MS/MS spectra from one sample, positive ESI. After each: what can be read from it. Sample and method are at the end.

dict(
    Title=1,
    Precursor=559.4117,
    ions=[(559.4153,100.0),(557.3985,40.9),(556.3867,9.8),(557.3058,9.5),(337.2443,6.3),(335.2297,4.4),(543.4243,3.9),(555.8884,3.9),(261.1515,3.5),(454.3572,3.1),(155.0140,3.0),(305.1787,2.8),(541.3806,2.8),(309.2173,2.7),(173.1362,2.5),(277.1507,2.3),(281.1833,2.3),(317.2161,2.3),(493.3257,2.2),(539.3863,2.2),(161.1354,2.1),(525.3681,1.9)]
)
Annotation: Not annotated. Retention time: 7.9 min.

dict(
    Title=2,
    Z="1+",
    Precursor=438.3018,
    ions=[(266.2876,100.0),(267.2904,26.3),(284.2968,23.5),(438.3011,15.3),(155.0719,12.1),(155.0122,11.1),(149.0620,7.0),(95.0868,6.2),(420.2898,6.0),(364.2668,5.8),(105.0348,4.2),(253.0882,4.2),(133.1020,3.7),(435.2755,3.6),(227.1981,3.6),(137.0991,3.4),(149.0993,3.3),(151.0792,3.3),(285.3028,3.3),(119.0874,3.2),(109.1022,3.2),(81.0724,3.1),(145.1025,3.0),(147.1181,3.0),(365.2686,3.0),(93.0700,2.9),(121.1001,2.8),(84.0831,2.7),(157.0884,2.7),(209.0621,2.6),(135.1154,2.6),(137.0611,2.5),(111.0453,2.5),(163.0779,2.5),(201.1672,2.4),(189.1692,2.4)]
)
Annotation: Likely formula C21H44NO6P ([M+H]+, ion C21H45NO6P+). Class: Glycerophospholipids. Retention time: 6.6 min.
Peak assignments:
m/z 438.3011 precursor
m/z 420.2898 C21H43NO5P+ loss of H2O
m/z 364.2668 C18H39NO4P+ loss of C3H6O2
m/z 284.2968 C18H38NO+
m/z 266.2876 C18H36N+
m/z 155.0719 C8H11O3+
m/z 155.0122 C3H8O5P+
m/z 149.0620 C9H9O2+
m/z 105.0348 C7H5O+
m/z 95.0868 C7H11+

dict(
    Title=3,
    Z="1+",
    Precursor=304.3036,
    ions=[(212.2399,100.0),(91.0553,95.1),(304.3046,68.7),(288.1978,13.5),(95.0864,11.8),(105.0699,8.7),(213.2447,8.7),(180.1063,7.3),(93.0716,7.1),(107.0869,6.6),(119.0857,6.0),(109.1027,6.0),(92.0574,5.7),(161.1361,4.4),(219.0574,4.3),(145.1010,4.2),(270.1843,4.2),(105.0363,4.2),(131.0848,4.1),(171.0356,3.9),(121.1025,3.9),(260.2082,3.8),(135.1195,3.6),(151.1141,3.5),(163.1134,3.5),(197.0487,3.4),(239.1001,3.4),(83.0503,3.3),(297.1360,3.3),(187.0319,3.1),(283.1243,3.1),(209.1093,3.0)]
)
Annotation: The ion is C21H38N+. Class: Benzene and substituted derivatives. Retention time: 6.5 min.
Peak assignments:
m/z 304.3046 precursor
m/z 212.2399 C14H30N+ loss of C7H8
m/z 119.0857 C9H11+
m/z 109.1027 C8H13+
m/z 107.0869 C8H11+
m/z 105.0699 C8H9+
m/z 95.0864 C7H11+
m/z 93.0716 C7H9+
m/z 91.0553 C7H7+

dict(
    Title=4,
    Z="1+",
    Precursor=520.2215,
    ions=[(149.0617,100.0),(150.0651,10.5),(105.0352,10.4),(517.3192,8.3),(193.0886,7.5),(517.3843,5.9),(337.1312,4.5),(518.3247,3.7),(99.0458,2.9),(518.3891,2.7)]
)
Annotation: Likely formula C26H30O10 ([M+NH4]+, ion C26H34NO10+). Class: Benzene and substituted derivatives. Retention time: 6.2 min.
Peak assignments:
m/z 337.1312 C17H21O7+
m/z 193.0886 C11H13O3+
m/z 149.0617 C9H9O2+
m/z 105.0352 C7H5O+
Candidates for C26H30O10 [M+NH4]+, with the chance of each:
23% O=C(CCC(=O)OCCOCCOC(=O)c1ccccc1)OCCOCCOC(=O)c1ccccc1 (in silico)
77% other

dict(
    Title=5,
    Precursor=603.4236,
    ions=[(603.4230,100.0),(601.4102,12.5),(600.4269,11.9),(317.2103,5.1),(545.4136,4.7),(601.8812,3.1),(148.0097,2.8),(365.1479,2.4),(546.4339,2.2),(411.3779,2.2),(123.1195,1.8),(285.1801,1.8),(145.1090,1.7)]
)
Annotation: No annotation. Retention time: 8.0 min.

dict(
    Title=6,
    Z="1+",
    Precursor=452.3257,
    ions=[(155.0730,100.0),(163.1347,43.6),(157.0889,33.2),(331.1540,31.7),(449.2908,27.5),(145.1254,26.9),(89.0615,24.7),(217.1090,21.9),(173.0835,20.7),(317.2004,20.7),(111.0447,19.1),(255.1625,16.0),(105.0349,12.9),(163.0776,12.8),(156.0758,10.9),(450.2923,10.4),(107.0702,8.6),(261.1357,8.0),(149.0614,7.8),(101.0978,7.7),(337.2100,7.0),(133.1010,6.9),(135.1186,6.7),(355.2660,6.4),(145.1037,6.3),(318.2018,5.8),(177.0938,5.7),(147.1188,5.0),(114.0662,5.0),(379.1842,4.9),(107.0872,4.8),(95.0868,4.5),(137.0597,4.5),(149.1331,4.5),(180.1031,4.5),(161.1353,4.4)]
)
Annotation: The ion is C22H46NO8+. Retention time: 6.7 min.
Peak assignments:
m/z 217.1090 C10H17O5+
m/z 180.1031 C10H14NO2+
m/z 177.0938 C11H13O2+
m/z 173.0835 C8H13O4+
m/z 163.1347 C8H19O3+
m/z 163.0776 C10H11O2+
m/z 157.0889 C11H11N+•
m/z 155.0730 C11H9N+•
m/z 149.1331 C11H17+
m/z 149.0614 C9H9O2+
m/z 147.1188 C11H15+
m/z 137.0597 C8H9O2+
m/z 135.1186 C10H15+
m/z 111.0447 C6H7O2+
m/z 107.0872 C8H11+
m/z 107.0702 C4H11O3+
m/z 105.0349 C7H5O+
m/z 101.0978 C6H13O+
m/z 95.0868 C7H11+
m/z 89.0615 C4H9O2+

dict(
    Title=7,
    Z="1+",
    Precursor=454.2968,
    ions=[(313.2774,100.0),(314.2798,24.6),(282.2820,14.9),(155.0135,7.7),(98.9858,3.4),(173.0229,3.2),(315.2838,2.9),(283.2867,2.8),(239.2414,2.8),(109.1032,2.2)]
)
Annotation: Lipid: LPE 16:0 (C21H44NO7P, [M+H]+). The spectrum gives chain length, not branching or attachment site. Retention time: 6.4 min.
Peak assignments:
m/z 313.2774 C19H37O3+
m/z 282.2820 C18H36NO+

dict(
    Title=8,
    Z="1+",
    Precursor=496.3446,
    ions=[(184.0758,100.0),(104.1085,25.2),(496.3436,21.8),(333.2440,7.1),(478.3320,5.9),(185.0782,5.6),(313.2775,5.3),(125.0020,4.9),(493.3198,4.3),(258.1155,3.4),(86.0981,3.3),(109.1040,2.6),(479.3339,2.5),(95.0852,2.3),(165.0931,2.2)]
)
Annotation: lysophosphatidylcholine; LPC 16:0; C24H50NO7P; [M+H]+. Retention time: 6.5 min.
Peak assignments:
m/z 496.3436 precursor
m/z 478.3320 C24H49NO6P+ loss of H2O
m/z 333.2440 C21H33O3+
m/z 313.2775 C19H37O3+
m/z 125.0020 C2H6O4P+
m/z 104.1085 C5H14NO+

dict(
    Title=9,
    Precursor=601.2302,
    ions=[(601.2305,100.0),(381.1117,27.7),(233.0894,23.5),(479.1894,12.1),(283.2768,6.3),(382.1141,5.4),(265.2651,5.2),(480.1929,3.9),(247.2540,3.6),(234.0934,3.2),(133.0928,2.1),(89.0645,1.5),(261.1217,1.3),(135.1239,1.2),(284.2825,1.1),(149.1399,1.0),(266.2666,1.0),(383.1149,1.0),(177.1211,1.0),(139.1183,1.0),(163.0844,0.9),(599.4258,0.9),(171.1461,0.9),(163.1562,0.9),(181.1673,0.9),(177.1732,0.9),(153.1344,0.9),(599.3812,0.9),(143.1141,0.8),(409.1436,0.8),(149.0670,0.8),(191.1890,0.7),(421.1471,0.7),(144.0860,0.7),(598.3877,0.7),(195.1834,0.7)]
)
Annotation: Unknown. Retention time: 7.2 min.

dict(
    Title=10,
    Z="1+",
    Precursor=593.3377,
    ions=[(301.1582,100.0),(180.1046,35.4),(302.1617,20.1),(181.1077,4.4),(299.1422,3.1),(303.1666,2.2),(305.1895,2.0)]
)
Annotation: The ion is C33H45N4O6+. Retention time: 6.7 min.
Peak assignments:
m/z 301.1582 C17H21N2O3+
m/z 180.1046 C10H14NO2+

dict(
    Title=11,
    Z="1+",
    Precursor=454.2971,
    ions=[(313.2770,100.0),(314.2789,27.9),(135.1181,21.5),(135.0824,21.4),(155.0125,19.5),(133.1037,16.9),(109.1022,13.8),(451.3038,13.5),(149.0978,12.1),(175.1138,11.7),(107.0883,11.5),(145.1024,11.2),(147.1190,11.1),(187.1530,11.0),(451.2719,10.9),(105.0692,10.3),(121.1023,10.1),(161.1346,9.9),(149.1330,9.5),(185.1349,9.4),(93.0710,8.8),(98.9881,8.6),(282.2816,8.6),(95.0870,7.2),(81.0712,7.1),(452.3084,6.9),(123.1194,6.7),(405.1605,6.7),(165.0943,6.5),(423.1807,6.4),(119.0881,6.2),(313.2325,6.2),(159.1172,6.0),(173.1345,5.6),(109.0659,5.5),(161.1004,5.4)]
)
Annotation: Fragments are those of a lysophosphatidylethanolamine. Mass fits LPE 16:0, C21H44NO7P, as [M+H]+. Branching and the place of the chain on the backbone are not determined. Retention time: 6.4 min.
Peak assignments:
m/z 313.2770 C19H37O3+
m/z 282.2816 C18H36NO+
m/z 185.1349 C14H17+
m/z 175.1138 C12H15O+
m/z 173.1345 C13H17+
m/z 161.1346 C12H17+
m/z 159.1172 C12H15+
m/z 155.0125 C3H8O5P+
m/z 149.1330 C11H17+
m/z 149.0978 C10H13O+
m/z 147.1190 C11H15+
m/z 145.1024 C11H13+
m/z 135.1181 C10H15+
m/z 135.0824 C9H11O+
m/z 121.1023 C9H13+
m/z 109.1022 C8H13+
m/z 109.0659 C7H9O+
m/z 95.0870 C7H11+
m/z 93.0710 C7H9+
m/z 81.0712 C6H9+

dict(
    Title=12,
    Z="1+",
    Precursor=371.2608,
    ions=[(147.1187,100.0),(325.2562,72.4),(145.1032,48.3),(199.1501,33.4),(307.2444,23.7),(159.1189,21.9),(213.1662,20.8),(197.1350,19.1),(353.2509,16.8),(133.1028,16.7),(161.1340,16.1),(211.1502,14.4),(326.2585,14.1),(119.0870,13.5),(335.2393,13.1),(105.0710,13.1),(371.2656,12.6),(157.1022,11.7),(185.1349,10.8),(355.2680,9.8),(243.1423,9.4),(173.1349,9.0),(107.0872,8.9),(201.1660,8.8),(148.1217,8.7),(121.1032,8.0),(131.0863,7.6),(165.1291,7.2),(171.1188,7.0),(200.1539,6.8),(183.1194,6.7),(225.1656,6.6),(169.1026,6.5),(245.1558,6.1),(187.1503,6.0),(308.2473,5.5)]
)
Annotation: The ion is C24H35O3+. Class: Steroids and steroid derivatives. Retention time: 5.7 min.
Peak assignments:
m/z 353.2509 C24H33O2+ loss of H2O
m/z 335.2393 C24H31O+ loss of 2 H2O
m/z 325.2562 C23H33O+ loss of CH2O2
m/z 307.2444 C23H31+ loss of CH2O2 + H2O
m/z 245.1558 C16H21O2+
m/z 225.1656 C17H21+
m/z 213.1662 C16H21+
m/z 211.1502 C16H19+
m/z 201.1660 C15H21+
m/z 199.1501 C15H19+
m/z 197.1350 C15H17+
m/z 187.1503 C14H19+
m/z 185.1349 C14H17+
m/z 183.1194 C14H15+
m/z 173.1349 C13H17+
m/z 171.1188 C13H15+
m/z 169.1026 C13H13+
m/z 165.1291 C11H17O+
m/z 161.1340 C12H17+
m/z 159.1189 C12H15+
m/z 157.1022 C12H13+
m/z 147.1187 C11H15+
m/z 145.1032 C11H13+
m/z 133.1028 C10H13+
m/z 131.0863 C10H11+
m/z 121.1032 C9H13+
m/z 119.0870 C9H11+
m/z 107.0872 C8H11+
m/z 105.0710 C8H9+

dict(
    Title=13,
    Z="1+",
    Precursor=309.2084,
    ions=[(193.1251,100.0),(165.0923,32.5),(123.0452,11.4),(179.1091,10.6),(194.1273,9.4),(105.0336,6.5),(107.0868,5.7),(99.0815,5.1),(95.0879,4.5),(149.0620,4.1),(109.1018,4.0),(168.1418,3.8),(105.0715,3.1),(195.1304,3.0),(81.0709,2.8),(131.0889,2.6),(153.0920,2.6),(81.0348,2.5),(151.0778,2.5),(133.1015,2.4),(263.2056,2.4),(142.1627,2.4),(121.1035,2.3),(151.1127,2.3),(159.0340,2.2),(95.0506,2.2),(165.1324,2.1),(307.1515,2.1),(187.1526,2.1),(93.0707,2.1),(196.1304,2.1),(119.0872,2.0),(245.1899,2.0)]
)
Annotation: Ion formula probably C18H29O4+. Retention time: 6.4 min.
Peak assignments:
m/z 193.1251 C12H17O2+
m/z 179.1091 C11H15O2+
m/z 165.0923 C10H13O2+
m/z 149.0620 C9H9O2+
m/z 123.0452 C7H7O2+
m/z 107.0868 C8H11+
m/z 105.0336 C7H5O+
m/z 99.0815 C6H11O+

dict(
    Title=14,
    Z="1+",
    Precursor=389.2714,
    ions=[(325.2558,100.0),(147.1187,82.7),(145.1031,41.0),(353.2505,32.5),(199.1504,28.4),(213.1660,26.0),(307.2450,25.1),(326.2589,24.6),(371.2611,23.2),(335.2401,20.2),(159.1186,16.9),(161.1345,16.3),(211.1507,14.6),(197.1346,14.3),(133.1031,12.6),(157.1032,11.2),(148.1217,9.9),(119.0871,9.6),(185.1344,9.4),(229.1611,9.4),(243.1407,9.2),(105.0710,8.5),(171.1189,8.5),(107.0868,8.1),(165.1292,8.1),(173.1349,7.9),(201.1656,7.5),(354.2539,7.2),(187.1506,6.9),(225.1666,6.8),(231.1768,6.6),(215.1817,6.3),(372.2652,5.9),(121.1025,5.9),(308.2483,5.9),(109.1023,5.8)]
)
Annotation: The ion is C24H37O4+. Class: Steroids and steroid derivatives. Retention time: 5.7 min.
Peak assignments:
m/z 371.2611 C24H35O3+ loss of H2O
m/z 353.2505 C24H33O2+ loss of 2 H2O
m/z 335.2401 C24H31O+ loss of 3 H2O
m/z 325.2558 C23H33O+ loss of CH2O2 + H2O
m/z 307.2450 C23H31+ loss of CH6O4
m/z 243.1407 C16H19O2+
m/z 231.1768 C16H23O+
m/z 229.1611 C16H21O+
m/z 225.1666 C17H21+
m/z 215.1817 C16H23+
m/z 213.1660 C16H21+
m/z 211.1507 C16H19+
m/z 201.1656 C15H21+
m/z 199.1504 C15H19+
m/z 197.1346 C15H17+
m/z 187.1506 C14H19+
m/z 185.1344 C14H17+
m/z 173.1349 C13H17+
m/z 171.1189 C13H15+
m/z 165.1292 C11H17O+
m/z 161.1345 C12H17+
m/z 159.1186 C12H15+
m/z 157.1032 C12H13+
m/z 147.1187 C11H15+
m/z 145.1031 C11H13+
m/z 133.1031 C10H13+
m/z 121.1025 C9H13+
m/z 119.0871 C9H11+
m/z 109.1023 C8H13+
m/z 107.0868 C8H11+
m/z 105.0710 C8H9+

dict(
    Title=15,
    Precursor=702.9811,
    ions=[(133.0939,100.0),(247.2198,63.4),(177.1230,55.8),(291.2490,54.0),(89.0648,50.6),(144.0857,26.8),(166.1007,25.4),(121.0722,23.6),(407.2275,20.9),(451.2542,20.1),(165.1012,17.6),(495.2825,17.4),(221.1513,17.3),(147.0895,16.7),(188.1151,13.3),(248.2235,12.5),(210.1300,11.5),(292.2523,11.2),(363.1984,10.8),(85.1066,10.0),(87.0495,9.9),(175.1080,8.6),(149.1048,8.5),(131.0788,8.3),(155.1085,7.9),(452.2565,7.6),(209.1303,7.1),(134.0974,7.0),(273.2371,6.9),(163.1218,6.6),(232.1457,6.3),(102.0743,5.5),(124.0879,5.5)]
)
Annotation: Unknown. Retention time: 6.9 min.

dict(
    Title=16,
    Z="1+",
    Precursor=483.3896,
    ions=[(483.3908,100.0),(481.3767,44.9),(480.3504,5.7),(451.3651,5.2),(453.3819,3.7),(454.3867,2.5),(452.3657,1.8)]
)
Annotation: Best formula C29H54O3S as [M+H]+; not identified further. Retention time: 8.1 min.
Peak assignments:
m/z 483.3908 precursor
m/z 453.3819 C28H53O2S+ loss of CH2O
m/z 451.3651 C28H51O2S+ loss of CH4O

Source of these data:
Species: Homo sapiens
Acquired on: impact
Preparation in this study: C18 reversed-phase UHPLC on a Bruker Maxis Impact, positive polarity LC-MS/MS. Solvent blanks, standard mixes and swab blanks run alongside samples.
Method: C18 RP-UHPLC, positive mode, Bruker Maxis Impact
Material: Stool
Data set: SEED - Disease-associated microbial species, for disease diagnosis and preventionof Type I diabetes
Tags: SEED Grants, GNPS, Metabolomics, Type 1 Diabetes
MassIVE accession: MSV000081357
